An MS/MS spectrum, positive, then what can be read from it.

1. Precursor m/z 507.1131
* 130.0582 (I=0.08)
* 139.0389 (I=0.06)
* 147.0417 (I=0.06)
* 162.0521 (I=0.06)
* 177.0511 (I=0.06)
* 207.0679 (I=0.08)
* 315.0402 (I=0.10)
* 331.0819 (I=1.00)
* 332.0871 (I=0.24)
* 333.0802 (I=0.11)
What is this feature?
The ion is C23H23O13+. Class: Flavonoids. It comes off at 4.0 min.
Assigned peaks: m/z 333.0802 C13H17O10+ loss of C10H6O3; m/z 331.0819 C17H15O7+ loss of C6H8O6; m/z 139.0389 C7H7O3+

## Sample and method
Source: Mus musculus
Acquired on: maXis
Study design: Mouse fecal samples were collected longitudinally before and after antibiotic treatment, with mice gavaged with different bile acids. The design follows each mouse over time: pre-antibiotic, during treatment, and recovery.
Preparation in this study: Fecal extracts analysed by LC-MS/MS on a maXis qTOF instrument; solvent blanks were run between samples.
Method: maXis qTOF, LC-MS/MS
Treatment: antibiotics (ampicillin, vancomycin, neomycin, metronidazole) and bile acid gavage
Time: 24 hours
Material: feces
Title: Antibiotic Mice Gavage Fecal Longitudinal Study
